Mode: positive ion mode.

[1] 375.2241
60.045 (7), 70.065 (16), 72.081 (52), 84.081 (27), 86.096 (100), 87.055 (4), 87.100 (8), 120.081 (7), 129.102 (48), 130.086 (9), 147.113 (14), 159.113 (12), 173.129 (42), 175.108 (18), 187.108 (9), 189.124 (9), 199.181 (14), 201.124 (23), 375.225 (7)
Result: C16H31N4O6+; most likely C16H30N4O6 as [M+H]+. No structure assigned. Class: Polypeptides. (p = 0.99). Retention 83 s.
Peaks: 60.045 C2H6NO+; 70.065 C4H8N+; 72.081 C4H10N+; 84.081 C5H10N+; 86.096 C5H12N+; 87.055 C3H7N2O+; 120.081 C8H10N+; 130.086 C6H12NO2+; 147.113 C6H15N2O2+; 159.113 C7H15N2O2+; 173.129 C8H17N2O2+; 175.108 C7H15N2O3+; 187.108 C8H15N2O3+; 189.124 C8H17N2O3+; 199.181 C11H23N2O+; 201.124 C9H17N2O3+; 375.225 C16H31N4O6+ precursor

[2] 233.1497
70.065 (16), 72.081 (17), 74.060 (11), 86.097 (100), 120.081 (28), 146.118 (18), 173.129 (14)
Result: C10H21N2O4+; most likely C10H20N2O4 as [M+H]+. No structure assigned. (p = 0.94). Retention 84 s.
Peaks: 70.065 C4H8N+; 72.081 C4H10N+; 74.060 C3H8NO+; 86.097 C5H12N+; 120.081 C8H10N+; 146.118 C7H16NO2+ (loss of C3H5NO2); 173.129 C8H17N2O2+ (loss of C2H4O2)
Candidates for C10H20N2O4 [M+H]+, with the chance of each: 12% CCC(C)C(NC(=O)C(N)CO)C(=O)OC (in silico); 88% not listed

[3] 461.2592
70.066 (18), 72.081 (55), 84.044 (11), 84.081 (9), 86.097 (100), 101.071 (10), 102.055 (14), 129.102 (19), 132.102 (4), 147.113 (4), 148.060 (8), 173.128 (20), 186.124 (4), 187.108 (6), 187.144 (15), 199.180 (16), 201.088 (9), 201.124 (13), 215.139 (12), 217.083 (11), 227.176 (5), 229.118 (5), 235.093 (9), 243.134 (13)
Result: C20H37N4O8+; most likely C20H36N4O8 as [M+H]+. No structure assigned. Class: Polypeptides. (p = 0.98). Retention 85 s.
Peaks: 70.066 C4H8N+; 72.081 C4H10N+; 84.044 C4H6NO+; 84.081 C5H10N+; 86.097 C5H12N+; 101.071 C4H9N2O+; 102.055 C4H8NO2+; 132.102 C6H14NO2+; 147.113 C6H15N2O2+; 148.060 C5H10NO4+; 173.128 C8H17N2O2+; 186.124 C8H16N3O2+; 187.108 C8H15N2O3+; 187.144 C9H19N2O2+; 199.180 C11H23N2O+; 201.088 C8H13N2O4+; 201.124 C9H17N2O3+; 215.139 C10H19N2O3+; 217.083 C8H13N2O5+; 227.176 C12H23N2O2+; 229.118 C10H17N2O4+; 235.093 C8H15N2O6+; 243.134 C11H19N2O4+

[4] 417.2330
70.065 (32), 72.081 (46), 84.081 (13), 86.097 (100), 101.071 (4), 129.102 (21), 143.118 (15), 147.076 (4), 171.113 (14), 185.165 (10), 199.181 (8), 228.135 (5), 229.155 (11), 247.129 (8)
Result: C18H33N4O7+; most likely C18H32N4O7 as [M+H]+. No structure assigned. Class: Polypeptides. (p = 0.97). Retention 85 s.
Peaks: 70.065 C4H8N+; 72.081 C4H10N+; 84.081 C5H10N+; 86.097 C5H12N+; 101.071 C4H9N2O+; 143.118 C7H15N2O+; 147.076 C5H11N2O3+; 171.113 C8H15N2O2+; 185.165 C10H21N2O+; 199.181 C11H23N2O+; 228.135 C10H18N3O3+; 229.155 C11H21N2O3+; 247.129 C10H19N2O5+

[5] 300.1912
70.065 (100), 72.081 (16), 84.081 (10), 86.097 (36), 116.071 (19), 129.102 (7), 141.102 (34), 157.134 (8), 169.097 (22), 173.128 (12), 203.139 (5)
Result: C14H26N3O4+; most likely C14H25N3O4 as [M+H]+. No structure assigned. Class: Carboxylic acids and derivatives. (p = 0.97). Retention 86 s.
Peaks: 70.065 C4H8N+; 72.081 C4H10N+; 84.081 C5H10N+; 86.097 C5H12N+; 116.071 C5H10NO2+; 141.102 C7H13N2O+; 157.134 C8H17N2O+; 169.097 C8H13N2O2+; 173.128 C8H17N2O2+; 203.139 C9H19N2O3+ (loss of C5H7NO)
Candidates for C14H25N3O4 [M+H]+, with the chance of each: 20% Ala-Ile-Pro, CCC(C)C(NC(=O)C(C)N)C(=O)N1CCCC1C(=O)O; 7% Ala-Leu-Pro, CC(C)CC(NC(=O)C(C)N)C(=O)N1CCCC1C(=O)O; 73% not listed

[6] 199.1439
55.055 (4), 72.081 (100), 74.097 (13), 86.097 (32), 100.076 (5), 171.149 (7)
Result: Composition C10H19N2O2+; not identified further. (p = 1.00). Retention 87 s.
Peaks: 55.055 C4H7+; 72.081 C4H10N+; 74.097 C4H12N+; 86.097 C5H12N+; 100.076 C5H10NO+ (loss of C5H9NO); 171.149 C9H19N2O+ (loss of CO)

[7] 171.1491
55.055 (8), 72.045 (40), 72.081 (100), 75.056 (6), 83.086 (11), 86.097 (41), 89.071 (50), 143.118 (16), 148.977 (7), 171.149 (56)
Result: C9H19N2O+; most likely C9H18N2O as [M+H]+. No structure assigned. (p = 0.98). Retention 87 s.
Peaks: 55.055 C4H7+; 72.045 C3H6NO+ (loss of C6H13N); 72.081 C4H10N+ (loss of C5H9NO); 75.056 C2H7N2O+ (loss of C7H12); 83.086 C6H11+ (loss of C3H8N2O); 86.097 C5H12N+ (loss of C4H7NO); 89.071 C3H9N2O+ (loss of C6H10); 143.118 C7H15N2O+ (loss of C2H4); 171.149 C9H19N2O+ precursor
Candidates for C9H18N2O [M+H]+, with the chance of each: 17% 3-Cyclohexyl-1,1-dimethylurea, CN(C)C(=O)NC1CCCCC1; 83% not listed

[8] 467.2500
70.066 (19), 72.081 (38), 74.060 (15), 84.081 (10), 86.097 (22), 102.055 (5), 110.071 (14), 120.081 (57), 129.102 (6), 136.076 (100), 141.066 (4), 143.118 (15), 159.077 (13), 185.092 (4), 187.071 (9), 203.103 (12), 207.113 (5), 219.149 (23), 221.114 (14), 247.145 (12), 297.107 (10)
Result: C22H35N4O7+; most likely C22H34N4O7 as [M+H]+. No structure assigned. Class: Polypeptides. (p = 0.98). Retention 88 s.
Peaks: 70.066 C4H8N+; 72.081 C4H10N+; 74.060 C3H8NO+; 84.081 C5H10N+; 86.097 C5H12N+; 102.055 C4H8NO2+; 110.071 C5H8N3+; 120.081 C8H10N+; 136.076 C8H10NO+; 141.066 C6H9N2O2+; 143.118 C7H15N2O+; 159.077 C6H11N2O3+; 185.092 C8H13N2O3+; 187.071 C7H11N2O4+; 203.103 C8H15N2O4+; 207.113 C11H15N2O2+; 219.149 C13H19N2O+; 221.114 C8H17N2O5+; 247.145 C14H19N2O2+; 297.107 C13H17N2O6+
Candidates for C22H34N4O7 [M+H]+, with the chance of each: 11% CC(C)C(NC(=O)C(N)Cc1ccccc1)C(=O)NC(C(=O)NC(C(=O)O)C(C)O)C(C)O (in silico); 6% CC(C)C(N)C(=O)NC(Cc1ccccc1)C(=O)NC(C(=O)NC(C(=O)O)C(C)O)C(C)O (in silico); 83% not listed

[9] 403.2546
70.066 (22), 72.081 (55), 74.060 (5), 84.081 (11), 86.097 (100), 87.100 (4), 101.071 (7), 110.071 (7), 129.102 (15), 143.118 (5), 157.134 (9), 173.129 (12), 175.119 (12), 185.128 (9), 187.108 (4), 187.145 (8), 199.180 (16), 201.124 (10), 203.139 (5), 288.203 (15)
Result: C18H35N4O6+; most likely C18H34N4O6 as [M+H]+. No structure assigned. (p = 0.95). Retention 89 s.
Peaks: 70.066 C4H8N+; 72.081 C4H10N+; 74.060 C3H8NO+; 84.081 C5H10N+; 86.097 C5H12N+; 101.071 C4H9N2O+; 110.071 C5H8N3+; 143.118 C7H15N2O+; 157.134 C8H17N2O+; 173.129 C8H17N2O2+; 175.119 C6H15N4O2+; 185.128 C9H17N2O2+; 187.108 C8H15N2O3+; 187.145 C9H19N2O2+; 199.180 C11H23N2O+; 201.124 C9H17N2O3+; 203.139 C9H19N2O3+

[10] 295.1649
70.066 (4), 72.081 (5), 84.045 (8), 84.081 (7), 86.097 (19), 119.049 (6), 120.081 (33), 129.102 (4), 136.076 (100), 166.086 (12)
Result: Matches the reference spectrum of H-Tyr-Leu-OH. Formula C15H22N2O4, ion [M+H]+, structure CC(C)CC(NC(=O)C(N)Cc1ccc(O)cc1)C(=O)O. Stereochemistry is not determined. Class: Organic acids and derivatives / Carboxylic acids and derivatives. Retention 91 s.
Peaks: 70.066 C4H8N+; 72.081 C4H10N+; 84.045 C4H6NO+; 84.081 C5H10N+; 86.097 C5H12N+; 119.049 C8H7O+; 120.081 C8H10N+; 136.076 C8H10NO+; 166.086 C9H12NO2+

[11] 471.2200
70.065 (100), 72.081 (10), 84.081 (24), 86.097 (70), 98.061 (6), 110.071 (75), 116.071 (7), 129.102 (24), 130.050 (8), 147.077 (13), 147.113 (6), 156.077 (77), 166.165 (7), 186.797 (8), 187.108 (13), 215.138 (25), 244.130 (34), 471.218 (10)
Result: Composition C19H31N6O8+; not identified further. Class: Polypeptides. (p = 0.94). Retention 94 s.
Peaks: 70.065 C4H8N+; 72.081 C4H10N+; 84.081 C5H10N+; 86.097 C5H12N+; 98.061 C5H8NO+; 110.071 C5H8N3+; 116.071 C5H10NO2+; 130.050 C5H8NO3+; 147.077 C5H11N2O3+; 147.113 C6H15N2O2+; 156.077 C6H10N3O2+; 187.108 C8H15N2O3+; 215.138 C10H19N2O3+; 244.130 C10H18N3O4+; 471.218 C19H31N6O8+ precursor

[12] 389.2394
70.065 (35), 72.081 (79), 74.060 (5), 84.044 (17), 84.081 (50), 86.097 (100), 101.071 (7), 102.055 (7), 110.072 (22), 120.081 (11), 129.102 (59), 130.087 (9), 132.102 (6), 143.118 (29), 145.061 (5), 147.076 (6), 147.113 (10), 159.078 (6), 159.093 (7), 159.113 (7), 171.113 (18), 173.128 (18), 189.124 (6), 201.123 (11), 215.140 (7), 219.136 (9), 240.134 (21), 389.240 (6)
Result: C17H33N4O6+; most likely C17H32N4O6 as [M+H]+. No structure assigned. Class: Polypeptides. (p = 0.95). Retention 96 s.
Peaks: 70.065 C4H8N+; 72.081 C4H10N+; 74.060 C3H8NO+; 84.044 C4H6NO+; 84.081 C5H10N+; 86.097 C5H12N+; 101.071 C4H9N2O+; 102.055 C4H8NO2+; 110.072 C5H8N3+; 120.081 C8H10N+; 130.087 C6H12NO2+; 132.102 C6H14NO2+; 143.118 C7H15N2O+; 145.061 C5H9N2O3+; 147.076 C5H11N2O3+; 147.113 C6H15N2O2+; 159.078 C6H11N2O3+; 159.113 C7H15N2O2+; 171.113 C8H15N2O2+; 173.128 C8H17N2O2+; 189.124 C8H17N2O3+; 201.123 C9H17N2O3+; 215.140 C10H19N2O3+; 240.134 C11H18N3O3+; 389.240 C17H33N4O6+ precursor

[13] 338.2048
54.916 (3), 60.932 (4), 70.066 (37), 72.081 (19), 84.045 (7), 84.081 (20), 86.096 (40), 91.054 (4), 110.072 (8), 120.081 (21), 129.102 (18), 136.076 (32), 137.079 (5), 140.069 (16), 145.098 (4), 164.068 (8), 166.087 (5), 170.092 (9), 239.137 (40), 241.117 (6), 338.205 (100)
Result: C15H29N3NaO4+; most likely C15H29N3O4 as [M+Na]+. No structure assigned. (p = 0.90). Retention 97 s.
Peaks: 70.066 C4H8N+; 72.081 C4H10N+; 84.045 C4H6NO+; 84.081 C5H10N+; 86.096 C5H12N+; 91.054 C7H7+; 110.072 C5H8N3+; 120.081 C8H10N+; 136.076 C8H10NO+; 140.069 C5H11NNaO2+; 164.068 C7H11NNaO2+; 166.087 C9H12NO2+; 170.092 C7H12N3O2+; 239.137 C10H20N2NaO3+ (loss of C5H9NO); 241.117 C9H18N2NaO4+ (loss of C6H11N); 338.205 C15H29N3NaO4+ precursor

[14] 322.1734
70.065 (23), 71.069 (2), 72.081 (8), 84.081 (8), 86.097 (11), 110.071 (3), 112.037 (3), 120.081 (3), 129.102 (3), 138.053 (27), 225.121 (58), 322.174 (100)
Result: C14H25N3NaO4+; most likely C14H25N3O4 as [M+Na]+. No structure assigned. (p = 0.91). Retention 97 s.
Peaks: 70.065 C4H8N+; 72.081 C4H10N+; 84.081 C5H10N+; 86.097 C5H12N+; 110.071 C5H8N3+; 112.037 C3H7NNaO2+; 120.081 C8H10N+; 138.053 C5H9NNaO2+; 225.121 C9H18N2NaO3+ (loss of C5H7NO); 322.174 C14H25N3NaO4+ precursor
Candidates for C14H25N3O4 [M+Na]+, with the chance of each: 22% Leu-Ala-Pro, CC(C)CC(N)C(=O)NC(C)C(=O)N1CCCC1C(=O)O; 10% Ile-Ala-Pro, CCC(C)C(N)C(=O)NC(C)C(=O)N1CCCC1C(=O)O; 68% not listed

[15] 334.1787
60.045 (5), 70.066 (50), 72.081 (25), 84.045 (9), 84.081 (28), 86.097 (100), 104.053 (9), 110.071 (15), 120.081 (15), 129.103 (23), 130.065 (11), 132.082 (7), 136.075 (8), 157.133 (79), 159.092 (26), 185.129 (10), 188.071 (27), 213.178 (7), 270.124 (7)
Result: C14H28N3O4S+; most likely C14H27N3O4S as [M+H]+. No structure assigned. (p = 0.97). Retention 100 s.
Peaks: 60.045 C2H6NO+; 70.066 C4H8N+; 72.081 C4H10N+; 84.045 C4H6NO+; 84.081 C5H10N+; 86.097 C5H12N+; 104.053 C4H10NS+; 110.071 C5H8N3+; 120.081 C8H10N+; 130.065 C9H8N+; 132.082 C9H10N+; 136.075 C8H10NO+; 157.133 C8H17N2O+; 159.092 C10H11N2+; 185.129 C9H17N2O2+
Candidates for C14H27N3O4S [M+H]+, with the chance of each: 30% Ala-Ile-Met, CCC(C)C(NC(=O)C(C)N)C(=O)NC(CCSC)C(=O)O; 8% Ala-Leu-Met, CSCCC(NC(=O)C(CC(C)C)NC(=O)C(C)N)C(=O)O; 62% not listed

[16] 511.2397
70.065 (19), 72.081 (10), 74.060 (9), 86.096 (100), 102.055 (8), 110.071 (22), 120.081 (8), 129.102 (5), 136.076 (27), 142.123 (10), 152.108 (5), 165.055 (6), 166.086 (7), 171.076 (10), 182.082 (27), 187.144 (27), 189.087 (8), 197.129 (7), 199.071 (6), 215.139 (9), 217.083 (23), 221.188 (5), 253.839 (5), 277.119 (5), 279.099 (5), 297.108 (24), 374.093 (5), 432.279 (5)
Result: C23H35N4O9+; most likely C23H34N4O9 as [M+H]+. No structure assigned. Class: Polypeptides. (p = 0.97). Retention 100 s.
Peaks: 70.065 C4H8N+; 72.081 C4H10N+; 74.060 C3H8NO+; 86.096 C5H12N+; 102.055 C4H8NO2+; 110.071 C5H8N3+; 120.081 C8H10N+; 136.076 C8H10NO+; 142.123 C8H16NO+; 165.055 C9H9O3+; 166.086 C9H12NO2+; 171.076 C7H11N2O3+; 182.082 C9H12NO3+; 187.144 C9H19N2O2+; 189.087 C7H13N2O4+; 197.129 C10H17N2O2+; 199.071 C8H11N2O4+; 215.139 C10H19N2O3+; 217.083 C8H13N2O5+; 277.119 C14H17N2O4+; 279.099 C13H15N2O5+; 297.108 C13H17N2O6+
Candidates for C23H34N4O9 [M+H]+, with the chance of each: 14% CC(C)CC(N)C(=O)NC(C(=O)NC(CC(=O)O)C(=O)NC(Cc1ccc(O)cc1)C(=O)O)C(C)O (in silico); 5% CCC(C)C(N)C(=O)NC(C(=O)NC(CC(=O)O)C(=O)NC(Cc1ccc(O)cc1)C(=O)O)C(C)O (in silico); 81% not listed

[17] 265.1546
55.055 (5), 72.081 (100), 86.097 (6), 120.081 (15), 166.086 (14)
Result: C14H20N2O3, seen as [M+H]+. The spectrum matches Valylphenylalanine, CC(C)C(N)C(O)=NC(Cc1ccccc1)C(=O)O (MSI level 2). (Carboxylic acids and derivatives). Retention 101 s.
Peaks: 55.055 C4H7+; 72.081 C4H10N+ (*C(N)C(C)C); 86.097 C5H12N+; 120.081 C8H10N+ phenylalanine immonium; 166.086 C9H12NO2+ (loss of C5H9NO)

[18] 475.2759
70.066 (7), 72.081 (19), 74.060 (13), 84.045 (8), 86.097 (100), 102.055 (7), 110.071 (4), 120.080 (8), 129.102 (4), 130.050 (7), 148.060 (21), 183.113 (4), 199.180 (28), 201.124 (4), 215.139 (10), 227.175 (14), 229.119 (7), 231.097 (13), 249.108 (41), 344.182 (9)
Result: C21H39N4O8+; most likely C21H38N4O8 as [M+H]+. No structure assigned. (p = 1.00). Retention 101 s.
Peaks: 70.066 C4H8N+; 72.081 C4H10N+; 74.060 C3H8NO+; 84.045 C4H6NO+; 86.097 C5H12N+; 102.055 C4H8NO2+; 110.071 C5H8N3+; 120.080 C8H10N+; 130.050 C5H8NO3+; 148.060 C5H10NO4+; 183.113 C9H15N2O2+; 199.180 C11H23N2O+; 201.124 C9H17N2O3+; 215.139 C10H19N2O3+; 227.175 C12H23N2O2+; 229.119 C10H17N2O4+; 231.097 C9H15N2O5+; 249.108 C9H17N2O6+; 344.182 C15H26N3O6+
Candidates for C21H38N4O8 [M+H]+, with the chance of each: 14% CCC(C)C(N)C(=O)NC(CC(C)C)C(=O)NC(C(=O)NC(CCC(=O)O)C(=O)O)C(C)O; 8% CCC(C)C(N)C(=O)NC(C(=O)NC(C(=O)NC(CCC(=O)O)C(=O)O)C(C)O)C(C)CC (in silico); 3% CCC(C)C(NC(=O)C(N)CC(C)C)C(=O)NC(C(=O)NC(CCC(=O)O)C(=O)O)C(C)O (in silico); 75% not listed

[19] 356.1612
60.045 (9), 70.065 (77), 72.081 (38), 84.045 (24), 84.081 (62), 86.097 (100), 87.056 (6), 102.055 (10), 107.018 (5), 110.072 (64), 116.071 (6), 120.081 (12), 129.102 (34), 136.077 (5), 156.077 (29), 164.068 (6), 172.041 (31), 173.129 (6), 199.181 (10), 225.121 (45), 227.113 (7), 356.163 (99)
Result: C14H27N3NaO4S+; most likely C14H27N3O4S as [M+Na]+. No structure assigned. (p = 0.94). Retention 102 s.
Peaks: 60.045 C2H6NO+; 70.065 C4H8N+; 72.081 C4H10N+; 84.045 C4H6NO+; 84.081 C5H10N+; 86.097 C5H12N+; 87.056 C3H7N2O+; 102.055 C4H8NO2+; 110.072 C5H8N3+; 116.071 C5H10NO2+; 120.081 C8H10N+; 156.077 C6H10N3O2+; 164.068 C7H11NNaO2+; 172.041 C5H11NNaO2S+; 199.181 C11H23N2O+; 225.121 C9H18N2NaO3+; 356.163 C14H27N3NaO4S+ precursor
Candidates for C14H27N3O4S [M+Na]+, with the chance of each: 10% Ala-Ile-Met, CCC(C)C(NC(=O)C(C)N)C(=O)NC(CCSC)C(=O)O; 5% Ala-Leu-Met, CSCCC(NC(=O)C(CC(C)C)NC(=O)C(C)N)C(=O)O; 85% not listed

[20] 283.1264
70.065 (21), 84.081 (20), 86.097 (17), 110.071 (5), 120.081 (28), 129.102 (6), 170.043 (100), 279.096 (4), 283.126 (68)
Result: C11H20N2NaO5+; most likely C11H20N2O5 as [M+Na]+. No structure assigned. Class: Carboxylic acids and derivatives. (p = 0.98). Retention 104 s.
Peaks: 70.065 C4H8N+; 84.081 C5H10N+; 86.097 C5H12N+; 120.081 C8H10N+; 170.043 C5H9NNaO4+; 283.126 C11H20N2NaO5+ precursor
Candidates for C11H20N2O5 [M+Na]+, with the chance of each: 10% Isoleucylglutamate, CCC(C)C(N)C(=O)NC(CCC(=O)O)C(=O)O; 5% Leu-Glu, CC(C)CC(N)C(=O)NC(CCC(=O)O)C(=O)O; 85% not listed

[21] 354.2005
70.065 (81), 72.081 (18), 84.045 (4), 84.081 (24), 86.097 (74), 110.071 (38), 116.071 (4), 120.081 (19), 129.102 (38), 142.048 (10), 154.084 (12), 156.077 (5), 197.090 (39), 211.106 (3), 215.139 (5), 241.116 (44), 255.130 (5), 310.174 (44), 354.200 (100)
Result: C15H29N3NaO5+; most likely C15H29N3O5 as [M+Na]+. No structure assigned. (p = 0.95). Retention 110 s.
Peaks: 70.065 C4H8N+; 72.081 C4H10N+; 84.045 C4H6NO+; 84.081 C5H10N+; 86.097 C5H12N+; 110.071 C5H8N3+; 116.071 C5H10NO2+; 120.081 C8H10N+; 142.048 C4H9NNaO3+; 154.084 C6H13NNaO2+; 156.077 C6H10N3O2+; 197.090 C7H14N2NaO3+; 211.106 C8H16N2NaO3+; 215.139 C10H19N2O3+; 241.116 C9H18N2NaO4+; 310.174 C13H25N3NaO4+ (loss of C2H4O); 354.200 C15H29N3NaO5+ precursor

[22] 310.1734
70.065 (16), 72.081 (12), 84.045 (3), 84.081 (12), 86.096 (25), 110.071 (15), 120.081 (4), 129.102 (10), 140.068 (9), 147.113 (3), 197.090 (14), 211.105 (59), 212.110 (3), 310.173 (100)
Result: C13H25N3NaO4+; most likely C13H25N3O4 as [M+Na]+. No structure assigned. (p = 0.91). Retention 112 s.
Peaks: 70.065 C4H8N+; 72.081 C4H10N+; 84.045 C4H6NO+; 84.081 C5H10N+; 86.096 C5H12N+; 110.071 C5H8N3+; 120.081 C8H10N+; 140.068 C5H11NNaO2+; 147.113 C6H15N2O2+; 197.090 C7H14N2NaO3+; 211.105 C8H16N2NaO3+ (loss of C5H9NO); 310.173 C13H25N3NaO4+ precursor
Candidates for C13H25N3O4 [M+Na]+, with the chance of each: 13% Gly-Ile-Val, CCC(C)C(NC(=O)CN)C(=O)NC(C(=O)O)C(C)C; 4% Gly-Leu-Val, CC(C)CC(NC(=O)CN)C(=O)NC(C(=O)O)C(C)C; 3% Ile-Gly-Val, CCC(C)C(N)C(=O)NCC(=O)NC(C(=O)O)C(C)C; 80% not listed

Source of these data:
Sample origin: Mus musculus
MS platform: Q Exactive
Material: jejunum
Extract: methanol-water (1:1)
Method: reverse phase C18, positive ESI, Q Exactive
Dataset: ABX 3D Mouse Plates 1-16
Accession: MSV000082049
